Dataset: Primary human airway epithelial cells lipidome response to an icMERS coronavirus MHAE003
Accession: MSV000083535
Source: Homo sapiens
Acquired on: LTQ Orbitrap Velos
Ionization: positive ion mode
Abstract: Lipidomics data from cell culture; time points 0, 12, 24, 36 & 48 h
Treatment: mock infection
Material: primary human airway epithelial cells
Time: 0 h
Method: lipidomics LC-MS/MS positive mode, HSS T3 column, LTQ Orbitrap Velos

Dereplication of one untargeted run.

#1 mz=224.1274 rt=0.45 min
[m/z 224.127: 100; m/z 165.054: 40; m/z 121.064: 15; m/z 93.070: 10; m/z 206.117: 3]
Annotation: Ion formula C12H18NO3+; adduct and structure open.
Peaks: m/z 93.070 C7H9+; m/z 121.064 C8H9O+; m/z 165.054 C9H9O3+; m/z 206.117 C12H16NO2+; m/z 224.127 C12H18NO3+ precursor

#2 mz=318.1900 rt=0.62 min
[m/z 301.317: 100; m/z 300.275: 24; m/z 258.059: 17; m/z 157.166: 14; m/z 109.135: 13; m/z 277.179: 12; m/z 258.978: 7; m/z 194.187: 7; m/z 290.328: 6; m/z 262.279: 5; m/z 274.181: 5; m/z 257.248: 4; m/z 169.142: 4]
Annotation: Unknown.

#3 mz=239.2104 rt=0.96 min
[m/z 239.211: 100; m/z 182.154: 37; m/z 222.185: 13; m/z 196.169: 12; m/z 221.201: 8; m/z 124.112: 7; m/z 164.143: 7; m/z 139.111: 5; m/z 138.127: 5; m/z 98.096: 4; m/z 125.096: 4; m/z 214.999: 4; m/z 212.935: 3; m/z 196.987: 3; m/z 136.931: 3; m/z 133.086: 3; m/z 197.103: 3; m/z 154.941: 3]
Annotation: Ion formula C14H27N2O+; adduct and structure open.
Peaks: m/z 98.096 C6H12N+; m/z 124.112 C8H14N+; m/z 125.096 C8H13O+; m/z 138.127 C9H16N+; m/z 139.111 C9H15O+; m/z 164.143 C11H18N+; m/z 182.154 C11H20NO+; m/z 196.169 C12H22NO+; m/z 221.201 C14H25N2+; m/z 222.185 C14H24NO+; m/z 239.211 C14H27N2O+ precursor

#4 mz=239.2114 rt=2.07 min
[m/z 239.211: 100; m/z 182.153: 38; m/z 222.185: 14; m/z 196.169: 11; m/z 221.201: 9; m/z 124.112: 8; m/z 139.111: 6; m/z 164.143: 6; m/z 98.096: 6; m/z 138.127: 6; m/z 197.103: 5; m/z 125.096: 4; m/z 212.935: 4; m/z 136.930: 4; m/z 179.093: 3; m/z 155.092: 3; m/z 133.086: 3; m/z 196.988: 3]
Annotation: Ion formula C14H27N2O+; adduct and structure open.
Peaks: m/z 98.096 C6H12N+; m/z 124.112 C8H14N+; m/z 125.096 C8H13O+; m/z 138.127 C9H16N+; m/z 139.111 C9H15O+; m/z 164.143 C11H18N+; m/z 182.153 C11H20NO+; m/z 196.169 C12H22NO+; m/z 221.201 C14H25N2+; m/z 222.185 C14H24NO+; m/z 239.211 C14H27N2O+ precursor

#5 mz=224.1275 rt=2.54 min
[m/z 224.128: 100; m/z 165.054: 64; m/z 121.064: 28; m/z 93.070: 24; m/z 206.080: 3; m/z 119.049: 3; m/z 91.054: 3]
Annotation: Ion formula C12H18NO3+; adduct and structure open.
Peaks: m/z 91.054 C7H7+; m/z 93.070 C7H9+; m/z 119.049 C8H7O+; m/z 121.064 C8H9O+; m/z 165.054 C9H9O3+; m/z 224.128 C12H18NO3+ precursor

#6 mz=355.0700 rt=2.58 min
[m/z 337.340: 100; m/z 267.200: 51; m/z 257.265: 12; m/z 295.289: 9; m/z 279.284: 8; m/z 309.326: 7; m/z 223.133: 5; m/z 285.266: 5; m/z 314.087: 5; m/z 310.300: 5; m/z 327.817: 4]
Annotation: Unassigned.

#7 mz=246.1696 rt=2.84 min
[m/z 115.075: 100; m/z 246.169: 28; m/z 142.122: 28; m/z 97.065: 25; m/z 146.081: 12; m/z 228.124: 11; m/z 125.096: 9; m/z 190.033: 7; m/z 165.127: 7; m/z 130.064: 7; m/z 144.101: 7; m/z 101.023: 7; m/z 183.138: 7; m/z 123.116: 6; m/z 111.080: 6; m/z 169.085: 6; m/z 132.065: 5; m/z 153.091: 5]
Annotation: Ion formula probably C12H24NO4+.
Peaks: m/z 97.065 C6H9O+; m/z 101.023 C4H5O3+; m/z 111.080 C7H11O+; m/z 115.075 C6H11O2+; m/z 123.116 C9H15+; m/z 125.096 C8H13O+; m/z 130.064 C9H8N+; m/z 132.065 C5H10NO3+; m/z 142.122 C8H16NO+; m/z 144.101 C7H14NO2+; m/z 146.081 C6H12NO3+; m/z 153.091 C9H13O2+; m/z 165.127 C11H17O+; m/z 169.085 C9H13O3+; m/z 183.138 C11H19O2+; m/z 246.169 C12H24NO4+ precursor

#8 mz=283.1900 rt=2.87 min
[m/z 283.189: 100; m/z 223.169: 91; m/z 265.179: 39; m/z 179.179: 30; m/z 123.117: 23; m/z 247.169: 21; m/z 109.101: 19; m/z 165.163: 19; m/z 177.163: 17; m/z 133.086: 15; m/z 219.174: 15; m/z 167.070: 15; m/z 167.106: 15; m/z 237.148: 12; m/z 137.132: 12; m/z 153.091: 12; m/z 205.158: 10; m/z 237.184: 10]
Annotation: Likely formula C16H26O4 ([M+H]+, ion C16H27O4+).
Peaks: m/z 109.101 C8H13+; m/z 123.117 C9H15+; m/z 137.132 C10H17+; m/z 153.091 C9H13O2+; m/z 165.163 C12H21+; m/z 167.070 C9H11O3+; m/z 167.106 C10H15O2+; m/z 177.163 C13H21+; m/z 179.179 C13H23+; m/z 205.158 C14H21O+; m/z 219.174 C15H23O+; m/z 223.169 C14H23O2+; m/z 237.148 C14H21O3+; m/z 237.184 C15H25O2+; m/z 247.169 C16H23O2+; m/z 265.179 C16H25O3+; m/z 283.189 C16H27O4+ precursor

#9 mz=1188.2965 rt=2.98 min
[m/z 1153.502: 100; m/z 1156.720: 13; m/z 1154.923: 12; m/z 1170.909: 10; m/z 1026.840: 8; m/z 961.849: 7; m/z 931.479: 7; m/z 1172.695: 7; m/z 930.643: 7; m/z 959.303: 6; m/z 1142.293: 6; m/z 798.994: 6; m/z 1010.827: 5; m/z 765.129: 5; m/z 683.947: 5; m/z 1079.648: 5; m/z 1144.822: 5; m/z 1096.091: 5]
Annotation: Not annotated.

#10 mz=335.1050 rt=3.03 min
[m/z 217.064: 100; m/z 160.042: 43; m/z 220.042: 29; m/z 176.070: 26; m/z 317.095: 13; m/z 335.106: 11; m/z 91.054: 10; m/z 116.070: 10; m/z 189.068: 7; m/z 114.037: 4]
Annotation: Penicillin G, C16H18N2O4S, [M+H]+, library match (level 2). SMILES CC1(C)SC2C(N=C(O)Cc3ccccc3)C(=O)N2C1C(=O)O.
Peaks: m/z 91.054 C7H7+ benzyl/tropylium; m/z 114.037 C5H8NS+; m/z 116.070 C5H10NO2+; m/z 160.042 C6H10NO2S+; m/z 176.070 C10H10NO2+; m/z 217.064 C8H13N2O3S+; m/z 220.042 C11H10NO2S+; m/z 317.095 C16H17N2O3S+; m/z 335.106 C16H19N2O4S+ precursor

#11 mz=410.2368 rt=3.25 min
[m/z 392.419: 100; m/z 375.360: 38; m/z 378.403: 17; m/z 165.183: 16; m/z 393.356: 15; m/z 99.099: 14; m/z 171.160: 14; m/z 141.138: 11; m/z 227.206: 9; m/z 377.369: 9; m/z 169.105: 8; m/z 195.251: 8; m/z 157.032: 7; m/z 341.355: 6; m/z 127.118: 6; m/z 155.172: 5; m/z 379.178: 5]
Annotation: No confident match or formula.

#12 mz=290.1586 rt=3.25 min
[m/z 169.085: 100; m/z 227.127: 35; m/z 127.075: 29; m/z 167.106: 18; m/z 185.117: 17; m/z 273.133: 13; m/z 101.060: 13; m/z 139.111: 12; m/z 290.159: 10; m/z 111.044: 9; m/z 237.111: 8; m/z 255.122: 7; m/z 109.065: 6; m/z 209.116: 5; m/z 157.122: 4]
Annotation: Ion formula C13H24NO6+; adduct and structure open.
Peaks: m/z 101.060 C5H9O2+; m/z 109.065 C7H9O+; m/z 111.044 C6H7O2+; m/z 127.075 C7H11O2+; m/z 139.111 C9H15O+; m/z 157.122 C9H17O2+; m/z 167.106 C10H15O2+; m/z 169.085 C9H13O3+; m/z 185.117 C10H17O3+; m/z 209.116 C12H17O3+; m/z 227.127 C12H19O4+; m/z 237.111 C13H17O4+; m/z 255.122 C13H19O5+; m/z 273.133 C13H21O6+; m/z 290.159 C13H24NO6+ precursor

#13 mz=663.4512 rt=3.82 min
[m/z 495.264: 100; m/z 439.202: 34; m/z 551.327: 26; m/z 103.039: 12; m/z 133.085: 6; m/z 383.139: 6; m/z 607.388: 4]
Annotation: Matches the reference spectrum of Tris(2,4-di-tert-butylphenyl)phosphate. Formula C42H63O4P, ion [M+H]+, structure CC(C)(C)c1ccc(OP(=O)(Oc2ccc(C(C)(C)C)cc2C(C)(C)C)Oc2ccc(C(C)(C)C)cc2C(C)(C)C)c(C(C)(C)C)c1.
Peaks: m/z 383.139 C22H24O4P+; m/z 439.202 C26H32O4P+; m/z 495.264 C30H40O4P+; m/z 551.327 C34H48O4P+; m/z 607.388 C38H56O4P+

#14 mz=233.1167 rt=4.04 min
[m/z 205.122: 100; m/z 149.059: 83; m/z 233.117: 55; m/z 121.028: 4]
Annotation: Ion formula C14H17O3+; adduct and structure open.
Peaks: m/z 121.028 C7H5O2+; m/z 149.059 C9H9O2+; m/z 205.122 C13H17O2+; m/z 233.117 C14H17O3+ precursor

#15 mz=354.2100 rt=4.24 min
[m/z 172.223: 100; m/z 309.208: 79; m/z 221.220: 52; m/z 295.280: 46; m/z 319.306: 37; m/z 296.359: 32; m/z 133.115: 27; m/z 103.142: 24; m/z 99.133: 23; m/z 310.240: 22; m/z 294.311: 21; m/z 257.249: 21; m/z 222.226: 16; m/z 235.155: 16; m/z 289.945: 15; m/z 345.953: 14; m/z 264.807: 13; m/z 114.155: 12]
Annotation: No confident match or formula.

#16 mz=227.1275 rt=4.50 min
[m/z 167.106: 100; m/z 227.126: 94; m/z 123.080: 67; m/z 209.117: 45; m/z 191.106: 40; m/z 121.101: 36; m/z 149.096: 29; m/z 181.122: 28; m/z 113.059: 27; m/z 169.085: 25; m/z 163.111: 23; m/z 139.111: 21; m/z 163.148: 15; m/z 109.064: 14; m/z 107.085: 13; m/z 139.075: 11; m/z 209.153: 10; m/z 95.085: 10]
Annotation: Likely formula C12H18O4 ([M+H]+, ion C12H19O4+).
Peaks: m/z 95.085 C7H11+; m/z 107.085 C8H11+; m/z 109.064 C7H9O+; m/z 113.059 C6H9O2+; m/z 121.101 C9H13+; m/z 123.080 C8H11O+; m/z 139.075 C8H11O2+; m/z 139.111 C9H15O+; m/z 149.096 C10H13O+; m/z 163.111 C11H15O+; m/z 167.106 C10H15O2+; m/z 169.085 C9H13O3+; m/z 181.122 C11H17O2+; m/z 191.106 C12H15O2+; m/z 209.117 C12H17O3+; m/z 227.126 C12H19O4+ precursor

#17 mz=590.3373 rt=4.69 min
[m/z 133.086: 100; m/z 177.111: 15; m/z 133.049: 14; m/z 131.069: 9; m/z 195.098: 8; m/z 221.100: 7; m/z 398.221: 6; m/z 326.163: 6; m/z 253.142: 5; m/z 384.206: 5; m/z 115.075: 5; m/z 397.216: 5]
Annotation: Likely formula C25H48O14 ([M+NH4]+, ion C25H52NO14+).
Candidates, with the chance of each: C=COCCOCCOCCOCCOCCOCCOCCOCCOCCOCCOCCOC(=O)O as [M+NH4]+ (in silico) 0.07; NCCOCCOCCOCCOCCOCCOCCOCCOCCOCCOCCOCCOC(=O)O as [M+H]+ 0.06; C=COC(=O)OCCOCCOCCOCCOCCOCCOCCOCCOCCOCCOCCO as [M+NH4]+ (in silico) 0.04; none of these 0.83
Peaks: m/z 115.075 C6H11O2+; m/z 131.069 C6H11O3+; m/z 133.049 C5H9O4+; m/z 133.086 C6H13O3+; m/z 177.111 C8H17O4+; m/z 221.100 C9H17O6+; m/z 253.142 C14H21O4+

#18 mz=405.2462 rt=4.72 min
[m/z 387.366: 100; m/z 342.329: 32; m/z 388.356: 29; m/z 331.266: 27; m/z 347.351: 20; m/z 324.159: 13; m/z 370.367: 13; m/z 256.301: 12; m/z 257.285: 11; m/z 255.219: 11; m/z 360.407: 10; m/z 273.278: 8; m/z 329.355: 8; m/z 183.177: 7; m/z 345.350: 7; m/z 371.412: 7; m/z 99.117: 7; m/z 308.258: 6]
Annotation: No annotation.

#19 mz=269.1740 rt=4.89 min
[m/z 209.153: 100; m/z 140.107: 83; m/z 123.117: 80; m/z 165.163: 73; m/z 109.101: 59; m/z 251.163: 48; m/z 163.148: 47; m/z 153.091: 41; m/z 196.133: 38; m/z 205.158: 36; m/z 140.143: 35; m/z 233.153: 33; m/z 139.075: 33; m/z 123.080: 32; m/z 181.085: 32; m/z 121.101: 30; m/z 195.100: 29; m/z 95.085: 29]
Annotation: Ion formula C15H25O4+; adduct and structure open.
Peaks: m/z 95.085 C7H11+; m/z 109.101 C8H13+; m/z 121.101 C9H13+; m/z 123.080 C8H11O+; m/z 123.117 C9H15+; m/z 139.075 C8H11O2+; m/z 153.091 C9H13O2+; m/z 163.148 C12H19+; m/z 165.163 C12H21+; m/z 181.085 C10H13O3+; m/z 195.100 C11H15O3+; m/z 205.158 C14H21O+; m/z 209.153 C13H21O2+; m/z 233.153 C15H21O2+; m/z 251.163 C15H23O3+

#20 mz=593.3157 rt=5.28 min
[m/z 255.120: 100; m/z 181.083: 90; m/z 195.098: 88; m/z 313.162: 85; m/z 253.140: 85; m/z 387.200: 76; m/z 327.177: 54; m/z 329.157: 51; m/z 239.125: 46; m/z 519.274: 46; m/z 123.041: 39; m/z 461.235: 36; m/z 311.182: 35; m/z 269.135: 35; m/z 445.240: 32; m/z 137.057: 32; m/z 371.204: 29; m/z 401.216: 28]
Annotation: Unknown.

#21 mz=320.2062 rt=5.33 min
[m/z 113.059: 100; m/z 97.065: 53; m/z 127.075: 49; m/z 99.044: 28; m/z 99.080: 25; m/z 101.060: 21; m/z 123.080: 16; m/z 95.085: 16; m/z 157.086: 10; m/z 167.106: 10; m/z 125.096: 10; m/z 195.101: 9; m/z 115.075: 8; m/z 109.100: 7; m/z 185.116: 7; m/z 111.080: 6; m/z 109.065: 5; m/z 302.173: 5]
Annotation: Likely formula C15H26O6 ([M+NH4]+, ion C15H30NO6+).
Candidates for C15H26O6 [M+NH4]+, with the chance of each: CC1(C)OCC(C2OC(C)(C)OC2C2COC(C)(C)O2)O1 0.12; none of these 0.88
Peaks: m/z 95.085 C7H11+; m/z 97.065 C6H9O+; m/z 99.044 C5H7O2+; m/z 99.080 C6H11O+; m/z 101.060 C5H9O2+; m/z 109.065 C7H9O+; m/z 109.100 C8H13+; m/z 111.080 C7H11O+; m/z 113.059 C6H9O2+; m/z 115.075 C6H11O2+; m/z 123.080 C8H11O+; m/z 125.096 C8H13O+; m/z 127.075 C7H11O2+; m/z 157.086 C8H13O3+; m/z 167.106 C10H15O2+; m/z 185.116 C10H17O3+

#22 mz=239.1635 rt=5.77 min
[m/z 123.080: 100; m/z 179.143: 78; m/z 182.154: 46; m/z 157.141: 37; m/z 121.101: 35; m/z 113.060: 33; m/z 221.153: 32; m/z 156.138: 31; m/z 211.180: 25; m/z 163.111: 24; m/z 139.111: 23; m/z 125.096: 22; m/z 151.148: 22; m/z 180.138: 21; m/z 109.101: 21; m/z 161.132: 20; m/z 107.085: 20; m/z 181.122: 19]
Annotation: Ion formula C14H23O3+; adduct and structure open.
Peaks: m/z 107.085 C8H11+; m/z 109.101 C8H13+; m/z 113.060 C6H9O2+; m/z 121.101 C9H13+; m/z 123.080 C8H11O+; m/z 125.096 C8H13O+; m/z 139.111 C9H15O+; m/z 151.148 C11H19+; m/z 161.132 C12H17+; m/z 163.111 C11H15O+; m/z 179.143 C12H19O+; m/z 181.122 C11H17O2+; m/z 221.153 C14H21O2+

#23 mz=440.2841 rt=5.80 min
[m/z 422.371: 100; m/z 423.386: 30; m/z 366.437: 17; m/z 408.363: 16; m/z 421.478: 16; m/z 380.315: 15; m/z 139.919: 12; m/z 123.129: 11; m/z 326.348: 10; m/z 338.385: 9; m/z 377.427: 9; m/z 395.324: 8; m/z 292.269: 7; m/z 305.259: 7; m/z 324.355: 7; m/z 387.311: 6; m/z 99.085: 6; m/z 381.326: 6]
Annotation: No annotation.

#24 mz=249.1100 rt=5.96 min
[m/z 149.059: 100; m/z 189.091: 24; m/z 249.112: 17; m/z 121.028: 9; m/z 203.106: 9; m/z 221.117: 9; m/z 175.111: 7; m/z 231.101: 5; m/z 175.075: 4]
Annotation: Ion formula C14H17O4+; adduct and structure open.
Peaks: m/z 121.028 C7H5O2+; m/z 149.059 C9H9O2+; m/z 175.075 C11H11O2+; m/z 175.111 C12H15O+; m/z 189.091 C12H13O2+; m/z 203.106 C13H15O2+; m/z 221.117 C13H17O3+; m/z 231.101 C14H15O3+; m/z 249.112 C14H17O4+ precursor

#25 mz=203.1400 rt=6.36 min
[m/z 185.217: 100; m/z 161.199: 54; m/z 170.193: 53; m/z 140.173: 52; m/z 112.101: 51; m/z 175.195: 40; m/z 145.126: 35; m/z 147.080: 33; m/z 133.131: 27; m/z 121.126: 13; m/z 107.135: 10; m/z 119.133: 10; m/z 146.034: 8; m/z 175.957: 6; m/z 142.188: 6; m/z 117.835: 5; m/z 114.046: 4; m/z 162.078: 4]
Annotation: Unknown.

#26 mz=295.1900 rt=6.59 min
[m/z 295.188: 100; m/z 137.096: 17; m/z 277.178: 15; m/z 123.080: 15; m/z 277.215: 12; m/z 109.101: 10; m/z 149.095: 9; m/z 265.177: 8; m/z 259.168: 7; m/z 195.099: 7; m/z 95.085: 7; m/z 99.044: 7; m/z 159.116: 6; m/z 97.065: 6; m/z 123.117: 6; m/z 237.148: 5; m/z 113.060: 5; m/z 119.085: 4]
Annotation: Ion formula C17H27O4+; adduct and structure open.
Peaks: m/z 95.085 C7H11+; m/z 97.065 C6H9O+; m/z 99.044 C5H7O2+; m/z 109.101 C8H13+; m/z 113.060 C6H9O2+; m/z 119.085 C9H11+; m/z 123.080 C8H11O+; m/z 123.117 C9H15+; m/z 137.096 C9H13O+; m/z 149.095 C10H13O+; m/z 159.116 C12H15+; m/z 237.148 C14H21O3+; m/z 259.168 C17H23O2+; m/z 277.178 C17H25O3+; m/z 295.188 C17H27O4+ precursor

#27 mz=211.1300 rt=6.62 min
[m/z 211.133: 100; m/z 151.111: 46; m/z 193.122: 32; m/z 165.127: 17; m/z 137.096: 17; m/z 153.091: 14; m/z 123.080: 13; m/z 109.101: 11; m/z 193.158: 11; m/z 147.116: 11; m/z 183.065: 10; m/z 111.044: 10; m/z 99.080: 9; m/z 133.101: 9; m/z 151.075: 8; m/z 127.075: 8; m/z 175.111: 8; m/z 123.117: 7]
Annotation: Ion formula C12H19O3+; adduct and structure open.
Peaks: m/z 99.080 C6H11O+; m/z 109.101 C8H13+; m/z 111.044 C6H7O2+; m/z 123.080 C8H11O+; m/z 123.117 C9H15+; m/z 127.075 C7H11O2+; m/z 133.101 C10H13+; m/z 137.096 C9H13O+; m/z 147.116 C11H15+; m/z 151.075 C9H11O2+; m/z 151.111 C10H15O+; m/z 153.091 C9H13O2+; m/z 165.127 C11H17O+; m/z 175.111 C12H15O+; m/z 193.122 C12H17O2+; m/z 211.133 C12H19O3+ precursor

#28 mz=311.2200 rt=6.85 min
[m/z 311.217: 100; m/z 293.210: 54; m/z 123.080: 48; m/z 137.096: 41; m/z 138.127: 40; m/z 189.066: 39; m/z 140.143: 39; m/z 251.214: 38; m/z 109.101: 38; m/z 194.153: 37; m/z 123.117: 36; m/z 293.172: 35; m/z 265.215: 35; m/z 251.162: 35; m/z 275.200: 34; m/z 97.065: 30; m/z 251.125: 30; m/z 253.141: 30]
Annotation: Ion formula C18H31O4+; adduct and structure open.
Peaks: m/z 97.065 C6H9O+; m/z 109.101 C8H13+; m/z 123.080 C8H11O+; m/z 123.117 C9H15+; m/z 137.096 C9H13O+; m/z 253.141 C14H21O4+; m/z 265.215 C17H29O2+; m/z 275.200 C18H27O2+; m/z 293.210 C18H29O3+

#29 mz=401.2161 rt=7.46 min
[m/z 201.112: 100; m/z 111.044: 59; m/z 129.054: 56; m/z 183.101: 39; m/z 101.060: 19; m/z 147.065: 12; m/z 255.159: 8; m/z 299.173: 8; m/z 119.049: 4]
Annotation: Ion formula C20H33O8+; adduct and structure open. Class: Carboxylic acids and derivatives.
Peaks: m/z 101.060 C5H9O2+; m/z 111.044 C6H7O2+; m/z 119.049 C8H7O+; m/z 129.054 C6H9O3+; m/z 147.065 C6H11O4+; m/z 183.101 C10H15O3+; m/z 201.112 C10H17O4+; m/z 255.159 C14H23O4+
